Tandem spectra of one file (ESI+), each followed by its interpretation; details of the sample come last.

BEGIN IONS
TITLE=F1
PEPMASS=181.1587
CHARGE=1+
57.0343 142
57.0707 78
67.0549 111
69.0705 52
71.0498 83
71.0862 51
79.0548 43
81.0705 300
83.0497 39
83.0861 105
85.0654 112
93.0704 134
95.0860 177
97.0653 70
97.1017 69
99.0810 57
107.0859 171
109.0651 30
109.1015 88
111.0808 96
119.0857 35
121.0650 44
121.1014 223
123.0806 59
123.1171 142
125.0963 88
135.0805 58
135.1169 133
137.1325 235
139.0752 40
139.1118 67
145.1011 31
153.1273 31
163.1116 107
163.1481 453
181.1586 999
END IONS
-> Composition C12H21O+; not identified further. Retention time: 9.7 min.
Assigned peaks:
m/z 57.0343 C3H5O+
m/z 57.0707 C4H9+
m/z 67.0549 C5H7+
m/z 69.0705 C5H9+
m/z 71.0498 C4H7O+
m/z 71.0862 C5H11+
m/z 79.0548 C6H7+
m/z 81.0705 C6H9+
m/z 83.0497 C5H7O+ (C7H14 lost)
m/z 83.0861 C6H11+ (C6H10O lost)
m/z 85.0654 C5H9O+ (C7H12 lost)
m/z 93.0704 C7H9+ (C5H12O lost)
m/z 95.0860 C7H11+ (C5H10O lost)
m/z 97.0653 C6H9O+ (C6H12 lost)
m/z 97.1017 C7H13+ (C5H8O lost)
m/z 99.0810 C6H11O+ (C6H10 lost)
m/z 107.0859 C8H11+ (C4H10O lost)
m/z 109.0651 C7H9O+ (C5H12 lost)
m/z 109.1015 C8H13+ (C4H8O lost)
m/z 111.0808 C7H11O+ (C5H10 lost)
m/z 119.0857 C9H11+ (C3H10O lost)
m/z 121.1014 C9H13+ (C3H8O lost)
m/z 123.0806 C8H11O+ (C4H10 lost)
m/z 123.1171 C9H15+ (C3H6O lost)
m/z 125.0963 C8H13O+ (C4H8 lost)
m/z 135.1169 C10H15+ (C2H6O lost)
m/z 137.1325 C10H17+ (C2H4O lost)
m/z 139.1118 C9H15O+ (C3H6 lost)
m/z 153.1273 C10H17O+ (C2H4 lost)
m/z 163.1481 C12H19+ (H2O lost)
m/z 181.1586 C12H21O+ (precursor)

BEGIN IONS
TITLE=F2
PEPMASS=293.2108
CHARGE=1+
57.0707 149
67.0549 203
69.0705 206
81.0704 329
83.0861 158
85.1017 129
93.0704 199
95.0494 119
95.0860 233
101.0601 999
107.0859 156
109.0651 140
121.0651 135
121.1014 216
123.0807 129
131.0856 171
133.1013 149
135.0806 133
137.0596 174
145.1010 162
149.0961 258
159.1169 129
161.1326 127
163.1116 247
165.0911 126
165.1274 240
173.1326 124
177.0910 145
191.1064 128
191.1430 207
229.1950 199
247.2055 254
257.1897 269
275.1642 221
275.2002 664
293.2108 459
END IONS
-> Composition C18H29O3+; not identified further. Retention time: 9.7 min.
Assigned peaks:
m/z 57.0707 C4H9+
m/z 67.0549 C5H7+
m/z 69.0705 C5H9+
m/z 81.0704 C6H9+
m/z 83.0861 C6H11+
m/z 85.1017 C6H13+
m/z 93.0704 C7H9+
m/z 95.0494 C6H7O+
m/z 95.0860 C7H11+
m/z 101.0601 C5H9O2+
m/z 107.0859 C8H11+
m/z 109.0651 C7H9O+
m/z 121.0651 C8H9O+
m/z 121.1014 C9H13+
m/z 123.0807 C8H11O+
m/z 131.0856 C10H11+
m/z 133.1013 C10H13+
m/z 135.0806 C9H11O+
m/z 137.0596 C8H9O2+
m/z 145.1010 C11H13+
m/z 149.0961 C10H13O+
m/z 159.1169 C12H15+
m/z 161.1326 C12H17+
m/z 163.1116 C11H15O+
m/z 165.0911 C10H13O2+
m/z 165.1274 C11H17O+
m/z 173.1326 C13H17+
m/z 177.0910 C11H13O2+
m/z 191.1064 C12H15O2+
m/z 191.1430 C13H19O+
m/z 229.1950 C17H25+ (CH2O2 + H2O lost)
m/z 247.2055 C17H27O+ (CH2O2 lost)
m/z 293.2108 C18H29O3+ (precursor)

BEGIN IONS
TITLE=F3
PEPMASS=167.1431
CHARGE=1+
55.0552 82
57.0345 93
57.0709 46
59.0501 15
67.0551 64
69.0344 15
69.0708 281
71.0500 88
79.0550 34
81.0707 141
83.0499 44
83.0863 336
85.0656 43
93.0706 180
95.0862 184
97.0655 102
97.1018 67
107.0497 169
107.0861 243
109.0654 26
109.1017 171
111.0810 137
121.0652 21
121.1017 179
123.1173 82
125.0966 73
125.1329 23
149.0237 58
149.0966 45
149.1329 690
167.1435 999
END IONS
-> Composition C11H19O+; not identified further. May be an in-source fragment. Retention time: 9.8 min.
Assigned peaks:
m/z 55.0552 C4H7+
m/z 57.0345 C3H5O+
m/z 57.0709 C4H9+
m/z 67.0551 C5H7+
m/z 69.0708 C5H9+ (C6H10O lost)
m/z 71.0500 C4H7O+ (C7H12 lost)
m/z 79.0550 C6H7+ (C5H12O lost)
m/z 81.0707 C6H9+ (C5H10O lost)
m/z 83.0499 C5H7O+ (C6H12 lost)
m/z 83.0863 C6H11+ (C5H8O lost)
m/z 85.0656 C5H9O+ (C6H10 lost)
m/z 93.0706 C7H9+ (C4H10O lost)
m/z 95.0862 C7H11+ (C4H8O lost)
m/z 97.0655 C6H9O+ (C5H10 lost)
m/z 97.1018 C7H13+ (C4H6O lost)
m/z 107.0861 C8H11+ (C3H8O lost)
m/z 109.1017 C8H13+ (C3H6O lost)
m/z 111.0810 C7H11O+ (C4H8 lost)
m/z 121.1017 C9H13+ (C2H6O lost)
m/z 123.1173 C9H15+ (C2H4O lost)
m/z 125.0966 C8H13O+ (C3H6 lost)
m/z 149.1329 C11H17+ (H2O lost)
m/z 167.1435 C11H19O+ (precursor)

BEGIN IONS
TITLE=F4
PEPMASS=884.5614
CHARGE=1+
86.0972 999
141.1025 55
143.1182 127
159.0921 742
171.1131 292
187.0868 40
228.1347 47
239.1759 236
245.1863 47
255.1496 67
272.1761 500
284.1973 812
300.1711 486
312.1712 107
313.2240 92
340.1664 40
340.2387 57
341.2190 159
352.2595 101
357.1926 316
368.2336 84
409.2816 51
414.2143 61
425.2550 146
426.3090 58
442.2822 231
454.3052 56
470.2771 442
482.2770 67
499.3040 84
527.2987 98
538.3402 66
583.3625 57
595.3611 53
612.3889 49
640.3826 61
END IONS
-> Ion C45H74N9O9+, likely [M+H]+ of C45H73N9O9; structure open. Likely class: Polypeptides. Retention time: 9.8 min.
Assigned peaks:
m/z 86.0972 C5H12N+
m/z 141.1025 C7H13N2O+
m/z 143.1182 C7H15N2O+
m/z 159.0921 C10H11N2+
m/z 171.1131 C8H15N2O2+
m/z 228.1347 C10H18N3O3+
m/z 239.1759 C13H23N2O2+
m/z 245.1863 C12H25N2O3+
m/z 255.1496 C16H19N2O+
m/z 272.1761 C16H22N3O+
m/z 284.1973 C14H26N3O3+
m/z 300.1711 C17H22N3O2+
m/z 312.1712 C18H22N3O2+
m/z 313.2240 C15H29N4O3+
m/z 340.2387 C21H30N3O+
m/z 368.2336 C22H30N3O2+
m/z 640.3826 C33H50N7O6+

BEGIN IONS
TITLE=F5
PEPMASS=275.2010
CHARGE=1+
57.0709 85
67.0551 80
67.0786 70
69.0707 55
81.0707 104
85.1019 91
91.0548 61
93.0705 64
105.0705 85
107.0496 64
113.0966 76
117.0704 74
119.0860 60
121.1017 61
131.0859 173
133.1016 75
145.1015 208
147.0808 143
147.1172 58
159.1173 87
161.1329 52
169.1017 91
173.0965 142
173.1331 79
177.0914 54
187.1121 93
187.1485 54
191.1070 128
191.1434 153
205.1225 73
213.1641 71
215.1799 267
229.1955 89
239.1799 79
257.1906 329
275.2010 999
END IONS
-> Composition C18H27O2+; not identified further. May be an in-source fragment of F2. Retention time: 9.8 min.
Assigned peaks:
m/z 57.0709 C4H9+
m/z 67.0551 C5H7+
m/z 69.0707 C5H9+
m/z 81.0707 C6H9+
m/z 85.1019 C6H13+
m/z 91.0548 C7H7+
m/z 93.0705 C7H9+
m/z 105.0705 C8H9+
m/z 107.0496 C7H7O+
m/z 113.0966 C7H13O+
m/z 117.0704 C9H9+
m/z 119.0860 C9H11+
m/z 121.1017 C9H13+
m/z 131.0859 C10H11+
m/z 133.1016 C10H13+
m/z 145.1015 C11H13+
m/z 147.0808 C10H11O+
m/z 147.1172 C11H15+
m/z 159.1173 C12H15+
m/z 161.1329 C12H17+
m/z 173.0965 C12H13O+
m/z 173.1331 C13H17+
m/z 177.0914 C11H13O2+ (C7H14 lost)
m/z 187.1121 C13H15O+ (C5H12O lost)
m/z 187.1485 C14H19+ (C4H8O2 lost)
m/z 191.1070 C12H15O2+ (C6H12 lost)
m/z 191.1434 C13H19O+ (C5H8O lost)
m/z 205.1225 C13H17O2+ (C5H10 lost)
m/z 213.1641 C16H21+ (C2H6O2 lost)
m/z 215.1799 C16H23+ (C2H4O2 lost)
m/z 229.1955 C17H25+ (CH2O2 lost)
m/z 239.1799 C18H23+ (2 H2O lost)
m/z 257.1906 C18H25O+ (H2O lost)
m/z 275.2010 C18H27O2+ (precursor)

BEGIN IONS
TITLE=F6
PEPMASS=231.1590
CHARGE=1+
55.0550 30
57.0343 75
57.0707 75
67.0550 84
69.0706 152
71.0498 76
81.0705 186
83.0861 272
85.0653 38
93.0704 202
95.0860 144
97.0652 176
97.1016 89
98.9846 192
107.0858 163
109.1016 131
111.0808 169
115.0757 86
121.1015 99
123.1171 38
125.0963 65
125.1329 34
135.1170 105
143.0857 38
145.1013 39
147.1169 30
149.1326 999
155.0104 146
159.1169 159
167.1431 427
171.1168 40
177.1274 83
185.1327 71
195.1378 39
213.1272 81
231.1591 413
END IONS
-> Formula C12H22O4, ion [M+H]+. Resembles Dodecanedioic acid (O=C(O)CCCCCCCCCCC(=O)O) but not peak for peak; possibly an isomer. Chain, branch and double-bond positions are not determined. Belongs to Fatty Acyls. Retention time: 9.8 min.
Assigned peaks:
m/z 55.0550 C4H7+
m/z 57.0343 C3H5O+
m/z 57.0707 C4H9+
m/z 67.0550 C5H7+
m/z 69.0706 C5H9+
m/z 71.0498 C4H7O+
m/z 81.0705 C6H9+
m/z 83.0861 C6H11+
m/z 85.0653 C5H9O+
m/z 93.0704 C7H9+
m/z 95.0860 C7H11+
m/z 97.0652 C6H9O+
m/z 97.1016 C7H13+
m/z 107.0858 C8H11+
m/z 109.1016 C8H13+
m/z 111.0808 C7H11O+
m/z 115.0757 C6H11O2+
m/z 121.1015 C9H13+
m/z 123.1171 C9H15+
m/z 125.0963 C8H13O+
m/z 125.1329 C9H17+
m/z 135.1170 C10H15+ (C2H8O4 lost)
m/z 149.1326 C11H17+ (CH6O4 lost)
m/z 159.1169 C12H15+ (H8O4 lost)
m/z 167.1431 C11H19O+ (CH2O2 + H2O lost)
m/z 177.1274 C12H17O+ (3 H2O lost)
m/z 195.1378 C12H19O2+ (2 H2O lost)
m/z 231.1591 C12H23O4+ (precursor)

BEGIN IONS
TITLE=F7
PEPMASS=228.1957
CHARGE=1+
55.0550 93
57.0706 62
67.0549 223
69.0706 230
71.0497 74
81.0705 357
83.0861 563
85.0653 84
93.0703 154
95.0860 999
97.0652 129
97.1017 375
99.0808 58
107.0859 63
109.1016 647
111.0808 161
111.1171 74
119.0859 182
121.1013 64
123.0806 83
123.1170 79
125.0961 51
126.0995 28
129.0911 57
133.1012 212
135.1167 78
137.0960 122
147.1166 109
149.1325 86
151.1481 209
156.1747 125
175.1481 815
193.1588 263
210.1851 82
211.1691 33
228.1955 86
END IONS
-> Composition C13H26NO2+; not identified further. Likely class: Fatty Acyls. Retention time: 9.9 min.
Assigned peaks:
m/z 55.0550 C4H7+
m/z 57.0706 C4H9+
m/z 67.0549 C5H7+
m/z 69.0706 C5H9+
m/z 71.0497 C4H7O+
m/z 81.0705 C6H9+
m/z 83.0861 C6H11+
m/z 85.0653 C5H9O+
m/z 93.0703 C7H9+
m/z 95.0860 C7H11+
m/z 97.0652 C6H9O+
m/z 97.1017 C7H13+
m/z 99.0808 C6H11O+
m/z 107.0859 C8H11+
m/z 109.1016 C8H13+
m/z 111.0808 C7H11O+
m/z 111.1171 C8H15+
m/z 119.0859 C9H11+
m/z 121.1013 C9H13+
m/z 123.0806 C8H11O+
m/z 123.1170 C9H15+
m/z 125.0961 C8H13O+
m/z 129.0911 C7H13O2+ (C6H13N lost)
m/z 133.1012 C10H13+ (C3H13NO2 lost)
m/z 135.1167 C10H15+ (C3H11NO2 lost)
m/z 147.1166 C11H15+ (C2H11NO2 lost)
m/z 149.1325 C11H17+ (C2H9NO2 lost)
m/z 151.1481 C11H19+ (C2H7NO2 lost)
m/z 156.1747 C10H22N+ (C3H4O2 lost)
m/z 175.1481 C13H19+ (2 H2O + NH3 lost)
m/z 193.1588 C13H21O+ (H2O + NH3 lost)
m/z 210.1851 C13H24NO+ (H2O lost)
m/z 228.1955 C13H26NO2+ (precursor)

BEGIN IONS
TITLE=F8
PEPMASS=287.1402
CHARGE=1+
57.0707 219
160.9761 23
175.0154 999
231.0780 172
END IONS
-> Ion C14H24O4P+, likely [M+H]+ of C14H23O4P; structure open. Retention time: 9.9 min.
Assigned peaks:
m/z 57.0707 C4H9+
m/z 175.0154 C6H8O4P+
m/z 231.0780 C10H16O4P+ (C4H8 lost)
Ranked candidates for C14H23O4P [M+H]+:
(2,4-ditert-butylphenyl) dihydrogen phosphate, CC(C)(C)c1ccc(OP(=O)(O)O)c(C(C)(C)C)c1: 30%
(3,5-ditert-butylphenyl) dihydrogen phosphate, CC(C)(C)c1cc(OP(=O)(O)O)cc(C(C)(C)C)c1: 20%
not listed: 50%

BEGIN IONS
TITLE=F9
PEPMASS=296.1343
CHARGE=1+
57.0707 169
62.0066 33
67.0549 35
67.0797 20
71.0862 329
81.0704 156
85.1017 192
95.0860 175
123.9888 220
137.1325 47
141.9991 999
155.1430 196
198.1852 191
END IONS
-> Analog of Tau-C10:0 (CCCCCCCCCC(=O)NCCS(=O)(=O)O); mass difference +15.9772, +S -O. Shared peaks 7, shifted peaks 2. Formula C12H25NO3S2, [M+H]+. Retention time: 10.0 min.
Assigned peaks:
m/z 57.0707 C4H9+
m/z 67.0549 C5H7+
m/z 71.0862 C5H11+
m/z 81.0704 C6H9+
m/z 85.1017 C6H13+
m/z 95.0860 C7H11+
m/z 123.9888 C2H6NOS2+
m/z 141.9991 C2H8NO2S2+

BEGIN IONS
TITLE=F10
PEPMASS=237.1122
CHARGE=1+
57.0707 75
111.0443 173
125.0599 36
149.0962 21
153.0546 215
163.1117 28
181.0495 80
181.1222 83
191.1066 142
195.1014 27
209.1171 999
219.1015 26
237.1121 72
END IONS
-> Composition C13H17O4+; not identified further. Retention time: 10.1 min.
Assigned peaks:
m/z 57.0707 C4H9+
m/z 111.0443 C6H7O2+
m/z 153.0546 C8H9O3+ (C5H8O lost)
m/z 181.0495 C9H9O4+ (C4H8 lost)
m/z 181.1222 C11H17O2+ (C2O2 lost)
m/z 191.1066 C12H15O2+ (CH2O2 lost)
m/z 209.1171 C12H17O3+ (CO lost)
m/z 237.1121 C13H17O4+ (precursor)
Ranked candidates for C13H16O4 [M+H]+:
CC1(C)CC(=O)C2=C(C1)OC1OC(=O)CC21C: 7%
CC1(C)CC(=O)C2=C(C1)OC1(CCC(=O)O1)C2: 6%
not listed: 87%

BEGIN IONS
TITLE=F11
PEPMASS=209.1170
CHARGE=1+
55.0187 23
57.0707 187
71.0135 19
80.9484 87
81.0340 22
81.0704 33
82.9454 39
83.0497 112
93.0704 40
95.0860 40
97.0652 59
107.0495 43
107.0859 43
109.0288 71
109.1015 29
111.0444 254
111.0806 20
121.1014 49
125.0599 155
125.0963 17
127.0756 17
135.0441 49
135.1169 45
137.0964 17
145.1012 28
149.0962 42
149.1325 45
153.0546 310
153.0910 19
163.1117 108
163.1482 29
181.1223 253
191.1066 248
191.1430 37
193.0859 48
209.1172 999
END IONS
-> Composition C12H17O3+; not identified further. Co-elutes with F10, which gives this ion as a fragment: possibly formed in the source. Retention time: 10.1 min.
Assigned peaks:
m/z 55.0187 C3H3O+
m/z 57.0707 C4H9+
m/z 71.0135 C3H3O2+
m/z 81.0340 C5H5O+
m/z 81.0704 C6H9+
m/z 83.0497 C5H7O+
m/z 93.0704 C7H9+
m/z 95.0860 C7H11+
m/z 97.0652 C6H9O+
m/z 107.0495 C7H7O+
m/z 107.0859 C8H11+
m/z 109.0288 C6H5O2+
m/z 109.1015 C8H13+
m/z 111.0444 C6H7O2+ (C6H10O lost)
m/z 111.0806 C7H11O+ (C5H6O2 lost)
m/z 121.1014 C9H13+ (C3H4O3 lost)
m/z 125.0599 C7H9O2+ (C5H8O lost)
m/z 125.0963 C8H13O+ (C4H4O2 lost)
m/z 127.0756 C7H11O2+ (C5H6O lost)
m/z 135.0441 C8H7O2+ (C4H10O lost)
m/z 135.1169 C10H15+ (C2H2O3 lost)
m/z 137.0964 C9H13O+ (C3H4O2 lost)
m/z 145.1012 C11H13+ (CH2O2 + H2O lost)
m/z 149.0962 C10H13O+ (C2H4O2 lost)
m/z 153.0546 C8H9O3+ (C4H8 lost)
m/z 153.0910 C9H13O2+ (C3H4O lost)
m/z 163.1117 C11H15O+ (CH2O2 lost)
m/z 181.1223 C11H17O2+ (CO lost)
m/z 191.1066 C12H15O2+ (H2O lost)
m/z 193.0859 C11H13O3+ (CH4 lost)
m/z 209.1172 C12H17O3+ (precursor)

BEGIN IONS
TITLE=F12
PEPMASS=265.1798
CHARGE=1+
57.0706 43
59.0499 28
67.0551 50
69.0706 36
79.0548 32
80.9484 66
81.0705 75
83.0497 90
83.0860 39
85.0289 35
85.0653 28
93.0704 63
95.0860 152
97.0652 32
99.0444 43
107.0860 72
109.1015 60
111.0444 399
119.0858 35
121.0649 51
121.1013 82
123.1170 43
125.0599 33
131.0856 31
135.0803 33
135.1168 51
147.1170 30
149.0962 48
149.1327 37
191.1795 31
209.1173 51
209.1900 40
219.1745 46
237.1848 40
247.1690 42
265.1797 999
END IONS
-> Composition C16H25O3+; not identified further. Retention time: 10.1 min.
Assigned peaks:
m/z 57.0706 C4H9+
m/z 59.0499 C3H7O+
m/z 67.0551 C5H7+
m/z 69.0706 C5H9+
m/z 79.0548 C6H7+
m/z 81.0705 C6H9+
m/z 83.0497 C5H7O+
m/z 83.0860 C6H11+
m/z 85.0289 C4H5O2+
m/z 85.0653 C5H9O+
m/z 93.0704 C7H9+
m/z 95.0860 C7H11+
m/z 97.0652 C6H9O+
m/z 99.0444 C5H7O2+
m/z 107.0860 C8H11+
m/z 109.1015 C8H13+
m/z 111.0444 C6H7O2+
m/z 119.0858 C9H11+
m/z 121.0649 C8H9O+
m/z 121.1013 C9H13+
m/z 123.1170 C9H15+
m/z 125.0599 C7H9O2+
m/z 131.0856 C10H11+
m/z 135.0803 C9H11O+
m/z 135.1168 C10H15+
m/z 147.1170 C11H15+
m/z 149.0962 C10H13O+
m/z 149.1327 C11H17+
m/z 191.1795 C14H23+ (C2H2O3 lost)
m/z 209.1173 C12H17O3+ (C4H8 lost)
m/z 209.1900 C14H25O+ (C2O2 lost)
m/z 219.1745 C15H23O+ (CH2O2 lost)
m/z 237.1848 C15H25O2+ (CO lost)
m/z 265.1797 C16H25O3+ (precursor)

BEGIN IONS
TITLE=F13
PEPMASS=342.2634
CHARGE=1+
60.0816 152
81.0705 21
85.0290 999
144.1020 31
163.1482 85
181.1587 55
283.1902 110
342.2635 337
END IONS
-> [M+H]+ of CAR 12:1, C19H35NO4 (rule-based lipid annotation). Retention time: 10.2 min.
Assigned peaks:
m/z 60.0816 C3H10N+
m/z 85.0290 C4H5O2+
m/z 163.1482 C12H19+
m/z 181.1587 C12H21O+
m/z 283.1902 C16H27O4+ (C3H9N lost)
m/z 342.2635 C19H36NO4+ (precursor)

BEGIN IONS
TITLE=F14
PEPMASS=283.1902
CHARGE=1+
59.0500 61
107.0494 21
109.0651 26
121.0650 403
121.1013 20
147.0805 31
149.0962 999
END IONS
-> Ion C16H27O4+, likely [M+H]+ of C16H26O4; structure open. Retention time: 10.2 min.
Assigned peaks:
m/z 59.0500 C3H7O+
m/z 121.0650 C8H9O+
m/z 149.0962 C10H13O+

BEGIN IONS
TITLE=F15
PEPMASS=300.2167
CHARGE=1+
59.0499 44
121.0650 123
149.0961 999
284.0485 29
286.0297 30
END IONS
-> Ion C16H30NO4+, likely [M+NH4]+ of C16H26O4; structure open. Retention time: 10.2 min.
Assigned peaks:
m/z 59.0499 C3H7O+
m/z 121.0650 C8H9O+
m/z 149.0961 C10H13O+

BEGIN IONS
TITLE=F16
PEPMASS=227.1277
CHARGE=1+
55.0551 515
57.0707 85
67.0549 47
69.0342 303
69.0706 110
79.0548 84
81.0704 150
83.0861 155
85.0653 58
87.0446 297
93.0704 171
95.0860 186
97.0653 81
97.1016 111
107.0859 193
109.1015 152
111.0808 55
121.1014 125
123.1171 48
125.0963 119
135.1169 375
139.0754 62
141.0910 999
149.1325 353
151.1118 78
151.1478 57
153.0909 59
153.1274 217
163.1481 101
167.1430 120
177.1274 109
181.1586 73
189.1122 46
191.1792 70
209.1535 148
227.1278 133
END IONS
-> Composition C12H19O4+; not identified further. May be an in-source fragment. Retention time: 10.2 min.
Assigned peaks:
m/z 55.0551 C4H7+
m/z 57.0707 C4H9+
m/z 67.0549 C5H7+
m/z 69.0342 C4H5O+
m/z 69.0706 C5H9+
m/z 79.0548 C6H7+
m/z 81.0704 C6H9+
m/z 83.0861 C6H11+
m/z 85.0653 C5H9O+
m/z 87.0446 C4H7O2+
m/z 93.0704 C7H9+
m/z 95.0860 C7H11+
m/z 97.0653 C6H9O+
m/z 97.1016 C7H13+
m/z 107.0859 C8H11+
m/z 109.1015 C8H13+
m/z 111.0808 C7H11O+
m/z 121.1014 C9H13+
m/z 123.1171 C9H15+
m/z 125.0963 C8H13O+
m/z 135.1169 C10H15+ (C2H4O4 lost)
m/z 139.0754 C8H11O2+ (C4H8O2 lost)
m/z 141.0910 C8H13O2+ (C4H6O2 lost)
m/z 149.1325 C11H17+ (CH2O4 lost)
m/z 151.1118 C10H15O+ (C2H4O3 lost)
m/z 153.0909 C9H13O2+ (C3H6O2 lost)
m/z 153.1274 C10H17O+ (C2H2O3 lost)
m/z 189.1122 C9H17O4+ (C3H2 lost)
m/z 227.1278 C12H19O4+ (precursor)

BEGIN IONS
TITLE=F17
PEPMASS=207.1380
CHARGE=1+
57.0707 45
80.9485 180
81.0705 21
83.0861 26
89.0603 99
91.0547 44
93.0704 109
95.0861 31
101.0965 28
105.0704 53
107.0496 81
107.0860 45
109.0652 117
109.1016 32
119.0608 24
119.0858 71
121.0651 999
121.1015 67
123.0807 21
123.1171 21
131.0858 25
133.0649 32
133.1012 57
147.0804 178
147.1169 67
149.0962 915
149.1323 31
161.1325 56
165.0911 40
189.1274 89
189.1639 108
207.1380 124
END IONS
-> Composition C13H19O2+; not identified further. Retention time: 10.2 min.
Assigned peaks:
m/z 57.0707 C4H9+
m/z 91.0547 C7H7+
m/z 93.0704 C7H9+
m/z 105.0704 C8H9+
m/z 107.0496 C7H7O+
m/z 107.0860 C8H11+
m/z 109.0652 C7H9O+ (C6H10O lost)
m/z 119.0858 C9H11+ (C4H8O2 lost)
m/z 121.0651 C8H9O+ (C5H10O lost)
m/z 121.1015 C9H13+ (C4H6O2 lost)
m/z 133.1012 C10H13+ (C3H6O2 lost)
m/z 147.0804 C10H11O+ (C3H8O lost)
m/z 147.1169 C11H15+ (C2H4O2 lost)
m/z 149.0962 C10H13O+ (C3H6O lost)
m/z 161.1325 C12H17+ (CH2O2 lost)
m/z 189.1274 C13H17O+ (H2O lost)
m/z 207.1380 C13H19O2+ (precursor)

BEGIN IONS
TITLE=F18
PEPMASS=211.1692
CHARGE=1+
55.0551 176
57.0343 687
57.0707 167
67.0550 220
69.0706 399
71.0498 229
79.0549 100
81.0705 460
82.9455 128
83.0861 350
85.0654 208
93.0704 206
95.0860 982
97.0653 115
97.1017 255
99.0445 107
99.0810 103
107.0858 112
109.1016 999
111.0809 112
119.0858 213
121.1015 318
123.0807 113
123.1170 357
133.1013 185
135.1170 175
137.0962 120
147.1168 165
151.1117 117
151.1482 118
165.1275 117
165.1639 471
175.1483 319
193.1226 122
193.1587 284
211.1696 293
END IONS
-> Composition C13H23O2+; not identified further. Retention time: 10.2 min.
Assigned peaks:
m/z 55.0551 C4H7+
m/z 57.0343 C3H5O+
m/z 57.0707 C4H9+
m/z 67.0550 C5H7+
m/z 69.0706 C5H9+
m/z 71.0498 C4H7O+
m/z 79.0549 C6H7+
m/z 81.0705 C6H9+
m/z 83.0861 C6H11+
m/z 85.0654 C5H9O+
m/z 93.0704 C7H9+
m/z 95.0860 C7H11+
m/z 97.0653 C6H9O+
m/z 97.1017 C7H13+
m/z 99.0445 C5H7O2+
m/z 99.0810 C6H11O+
m/z 107.0858 C8H11+
m/z 109.1016 C8H13+
m/z 111.0809 C7H11O+
m/z 121.1015 C9H13+ (C4H10O2 lost)
m/z 123.0807 C8H11O+ (C5H12O lost)
m/z 123.1170 C9H15+ (C4H8O2 lost)
m/z 133.1013 C10H13+ (C3H10O2 lost)
m/z 135.1170 C10H15+ (C3H8O2 lost)
m/z 137.0962 C9H13O+ (C4H10O lost)
m/z 147.1168 C11H15+ (C2H8O2 lost)
m/z 151.1117 C10H15O+ (C3H8O lost)
m/z 151.1482 C11H19+ (C2H4O2 lost)
m/z 165.1275 C11H17O+ (C2H6O lost)
m/z 165.1639 C12H21+ (CH2O2 lost)
m/z 175.1483 C13H19+ (2 H2O lost)
m/z 193.1587 C13H21O+ (H2O lost)
m/z 211.1696 C13H23O2+ (precursor)

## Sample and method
Species named by the depositors: Bathymodiolus antarcticus|1684310
Acquired on: Q Exactive
Preparation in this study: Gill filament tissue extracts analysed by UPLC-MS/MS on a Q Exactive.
Material: gill filament
Data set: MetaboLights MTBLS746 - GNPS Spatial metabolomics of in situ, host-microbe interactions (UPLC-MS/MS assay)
